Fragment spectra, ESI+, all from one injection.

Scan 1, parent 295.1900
Medium: 133.1009 [C10H13+],161.0959 [C11H13O+],175.1114 [C12H15O+],193.1222 [C12H17O2+],203.1064,249.1844 [C16H25O2+ loss of CH2O2],295.1875 [C17H27O4+ precursor] | Strong: 179.1064 [C11H15O2+],221.1168 [C13H17O3+ loss of C4H10O],277.1793 [C17H25O3+ loss of H2O]
Ion C17H27O4+, likely [M+H]+ of C17H26O4; structure open. (p = 0.94). Retention 14.9 min.
Possible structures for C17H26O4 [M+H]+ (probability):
  15% CC(C)(C)C1=CC(O)(CCC(=O)O)C=C(C(C)(C)C)C1=O
  85% none of these

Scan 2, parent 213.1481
Weak: 57.0696 [C4H9+],125.0595 [C7H9O2+ loss of C5H12O],125.0959 [C8H13O+ loss of C4H8O2],140.0784,143.0701,157.0858 [C8H13O3+ loss of C4H8],195.1378 | Medium: 167.1429 [C11H19O+ loss of CH2O2] | Strong: 139.0752 [C8H11O2+ loss of C4H10O],213.1481 [C12H21O3+ precursor]
The ion is C12H21O3+. (p = 1.00). Retention 14.7 min.

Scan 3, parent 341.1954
Weak: 167.1066 [C10H15O2+],309.1693 [C17H25O5+ loss of CH4O] | Medium: 97.0645 [C6H9O+],115.0388 [C5H7O3+],193.0858 [C11H13O3+],207.1014 [C12H15O3+],235.0963,264.1673,291.1588 [C17H23O4+ loss of CH6O2] | Strong: 263.1638 [C16H23O3+ loss of C2H6O3]
The ion is C18H29O6+. (p = 0.99). Retention 14.6 min.

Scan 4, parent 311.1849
Medium: 167.1063 [C10H15O2+],209.1167 [C12H17O3+],292.1616,293.1653,311.1841 [C17H27O5+ precursor] | Strong: 57.0703 [C4H9+],149.0957 [C10H13O+],177.0905 [C11H13O2+],195.1010 [C11H15O3+],251.1632 [C15H23O3+ loss of C2H4O2]
The ion is C17H27O5+. (p = 0.99). Retention 14.8 min.

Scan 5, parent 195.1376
Medium: 121.1009 [C9H13+ loss of C3H6O2],153.0907 [C9H13O2+ loss of C3H6] | Strong: 109.1008 [C8H13+ loss of C4H6O2],111.0801 [C7H11O+ loss of C5H8O],125.0958 [C8H13O+ loss of C4H6O],139.0751 [C8H11O2+ loss of C4H8],149.1322 [C11H17+ loss of CH2O2],167.1427 [C11H19O+ loss of CO],177.0907,195.1372 [C12H19O2+ precursor]
The ion is C12H19O2+. (p = 1.00). Retention 14.9 min.

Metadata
Organism: Ostreopsis
Mass spectrometer: LTQ Orbitrap Elite
Extract: PPL solid phase extraction at pH 2
Material: culture supernatant
Data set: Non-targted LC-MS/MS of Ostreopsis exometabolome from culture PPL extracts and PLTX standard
Tags: Ostreopsis, DOM, exometabolome
MassIVE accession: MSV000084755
